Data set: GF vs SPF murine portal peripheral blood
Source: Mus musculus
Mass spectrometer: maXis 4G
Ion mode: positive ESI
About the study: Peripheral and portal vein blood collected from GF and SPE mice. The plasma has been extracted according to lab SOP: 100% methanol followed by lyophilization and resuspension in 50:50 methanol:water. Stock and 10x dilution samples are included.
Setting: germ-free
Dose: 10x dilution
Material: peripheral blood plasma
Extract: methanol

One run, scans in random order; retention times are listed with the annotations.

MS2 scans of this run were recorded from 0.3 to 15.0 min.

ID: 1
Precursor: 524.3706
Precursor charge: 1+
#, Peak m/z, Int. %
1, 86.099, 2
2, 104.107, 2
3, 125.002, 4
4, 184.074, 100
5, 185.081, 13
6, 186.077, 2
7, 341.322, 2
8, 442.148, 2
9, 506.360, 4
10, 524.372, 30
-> Ion formula C26H55NO7P+; adduct and structure open. Class: Glycerophospholipids. Confidence 1.00. It comes off at 9.0 min.
Assigned peaks: m/z 524.372 C26H55NO7P+ (precursor) | m/z 185.081 C9H13O4+ | m/z 184.074 C5H15NO4P+

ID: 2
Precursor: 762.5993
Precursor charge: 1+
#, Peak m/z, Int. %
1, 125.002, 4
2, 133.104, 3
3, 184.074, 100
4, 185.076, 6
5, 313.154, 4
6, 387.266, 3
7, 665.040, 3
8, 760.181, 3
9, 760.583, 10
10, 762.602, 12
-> Fragments are those of a phosphatidylcholine. Mass fits PC 34:0, C42H84NO8P, as [M+H]+. Only the total of carbons and double bonds is known. It comes off at 11.6 min.
Assigned peaks: m/z 762.602 C42H85NO8P+ (precursor) | m/z 184.074 C5H15NO4P+ | m/z 125.002 C2H6O4P+

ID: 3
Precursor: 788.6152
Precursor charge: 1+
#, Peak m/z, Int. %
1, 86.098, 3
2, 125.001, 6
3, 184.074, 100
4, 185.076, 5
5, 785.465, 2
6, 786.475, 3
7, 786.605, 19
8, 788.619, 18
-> PC 36:1, C44H86NO8P, [M+H]+; phosphatidylcholine by its class-specific fragments. Only the total of carbons and double bonds is known. It comes off at 11.8 min.
Assigned peaks: m/z 788.619 C44H87NO8P+ (precursor) | m/z 184.074 C5H15NO4P+ | m/z 125.001 C2H6O4P+

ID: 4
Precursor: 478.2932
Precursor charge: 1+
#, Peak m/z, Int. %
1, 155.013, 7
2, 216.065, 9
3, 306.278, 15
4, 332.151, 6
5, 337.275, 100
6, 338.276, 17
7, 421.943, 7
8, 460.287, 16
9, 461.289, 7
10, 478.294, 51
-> Level 3: LPE 18:2 | C23H44NO7P | [M+H]+. It comes off at 8.1 min.
Assigned peaks: m/z 478.294 C23H45NO7P+ (precursor) | m/z 460.287 C23H43NO6P+ (loss of H2O) | m/z 337.275 C21H37O3+ | m/z 216.065 C5H15NO6P+

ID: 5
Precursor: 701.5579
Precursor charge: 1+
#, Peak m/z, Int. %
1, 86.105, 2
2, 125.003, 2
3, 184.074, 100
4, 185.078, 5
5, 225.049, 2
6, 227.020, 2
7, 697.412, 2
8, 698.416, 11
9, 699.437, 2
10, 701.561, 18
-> [M+H]+ of SM 34:2;O2, C39H77N2O6P (rule-based lipid annotation). Sum composition; the individual chains are not resolved. It comes off at 12.1 min.
Assigned peaks: m/z 701.561 C39H78N2O6P+ (precursor) | m/z 184.074 C5H15NO4P+

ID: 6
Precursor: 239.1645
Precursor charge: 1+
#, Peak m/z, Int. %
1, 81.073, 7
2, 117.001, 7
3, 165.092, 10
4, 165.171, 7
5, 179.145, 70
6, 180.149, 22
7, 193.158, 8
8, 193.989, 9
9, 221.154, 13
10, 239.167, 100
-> Ion formula C14H23O3+; adduct and structure open. Confidence 0.99. It comes off at 8.3 min.
Assigned peaks: m/z 239.167 C14H23O3+ (precursor) | m/z 221.154 C14H21O2+ (loss of H2O) | m/z 179.145 C12H19O+ (loss of C2H4O2) | m/z 165.092 C10H13O2+ (loss of C4H10O)
Ranked candidates for C14H22O3 [M+H]+: 3,4-Dimethyl-5-pentyl-2-furanpropanoic acid, CCCCCc1oc(CCC(=O)O)c(C)c1C, p=9% | 4-acetyl-2,3-dibutyl-2H-furan-5-one, CCCCC1=C(C(C)=O)C(=O)OC1CCCC, p=6% | other, p=85%

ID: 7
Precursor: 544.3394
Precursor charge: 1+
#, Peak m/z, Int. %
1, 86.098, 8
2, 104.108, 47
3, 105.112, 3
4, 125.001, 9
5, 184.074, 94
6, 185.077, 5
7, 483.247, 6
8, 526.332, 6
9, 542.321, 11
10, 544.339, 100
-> lysophosphatidylcholine; LPC 20:4; C28H50NO7P; [M+H]+. It comes off at 8.1 min.
Assigned peaks: m/z 544.339 C28H51NO7P+ (precursor) | m/z 526.332 C28H49NO6P+ (loss of H2O) | m/z 184.074 C5H15NO4P+ | m/z 125.001 C2H6O4P+ | m/z 104.108 C5H14NO+ | m/z 86.098 C5H12N+

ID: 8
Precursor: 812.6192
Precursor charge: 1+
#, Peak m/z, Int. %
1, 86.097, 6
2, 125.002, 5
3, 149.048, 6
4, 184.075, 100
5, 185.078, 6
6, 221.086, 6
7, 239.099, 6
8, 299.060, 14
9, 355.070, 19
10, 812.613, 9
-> PC 38:3, C46H86NO8P, [M+H]+; phosphatidylcholine by its class-specific fragments. Sum composition; the individual chains are not resolved. It comes off at 12.7 min.
Assigned peaks: m/z 812.613 C46H87NO8P+ (precursor) | m/z 184.075 C5H15NO4P+ | m/z 86.097 C5H12N+

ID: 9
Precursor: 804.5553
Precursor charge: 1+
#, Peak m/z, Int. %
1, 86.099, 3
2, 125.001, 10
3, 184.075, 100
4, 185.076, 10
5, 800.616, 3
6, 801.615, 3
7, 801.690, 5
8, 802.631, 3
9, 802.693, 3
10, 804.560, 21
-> Fragments are those of a phosphatidylcholine. Mass fits PC 38:7, C46H78NO8P, as [M+H]+. It comes off at 13.0 min.
Assigned peaks: m/z 804.560 C46H79NO8P+ (precursor) | m/z 184.075 C5H15NO4P+ | m/z 125.001 C2H6O4P+

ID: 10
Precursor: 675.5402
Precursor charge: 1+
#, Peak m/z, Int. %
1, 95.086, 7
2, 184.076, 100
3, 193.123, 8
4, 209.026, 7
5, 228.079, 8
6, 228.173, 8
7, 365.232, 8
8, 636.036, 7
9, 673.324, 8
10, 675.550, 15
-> SM 32:1;O2, C37H75N2O6P, [M+H]+; sphingomyelin by its class-specific fragments. Sum composition; the individual chains are not resolved. It comes off at 11.8 min.
Assigned peaks: m/z 675.550 C37H76N2O6P+ (precursor) | m/z 228.079 C10H15NO3P+ | m/z 193.123 C12H17O2+ | m/z 184.076 C12H10NO+ | m/z 95.086 C7H11+

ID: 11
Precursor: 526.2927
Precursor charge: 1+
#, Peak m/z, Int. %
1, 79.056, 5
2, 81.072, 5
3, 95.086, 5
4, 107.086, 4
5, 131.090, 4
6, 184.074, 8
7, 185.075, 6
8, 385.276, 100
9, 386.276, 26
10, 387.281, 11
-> Ion formula C27H45NO7P+; adduct and structure open. Class: Glycerophospholipids. Confidence 0.99. It comes off at 8.0 min.
Assigned peaks: m/z 385.276 C25H37O3+ | m/z 184.074 C5H15NO4P+ | m/z 107.086 C8H11+ | m/z 95.086 C7H11+

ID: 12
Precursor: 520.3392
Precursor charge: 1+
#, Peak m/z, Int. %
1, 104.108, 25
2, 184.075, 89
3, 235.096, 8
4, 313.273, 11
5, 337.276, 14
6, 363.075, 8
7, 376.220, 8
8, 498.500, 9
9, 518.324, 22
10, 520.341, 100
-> Ion formula C26H51NO7P+; adduct and structure open. Class: Glycerophospholipids. Confidence 0.99. It comes off at 8.3 min.
Assigned peaks: m/z 520.341 C26H51NO7P+ (precursor) | m/z 337.276 C21H37O3+ | m/z 184.075 C5H15NO4P+ | m/z 104.108 C5H14NO+
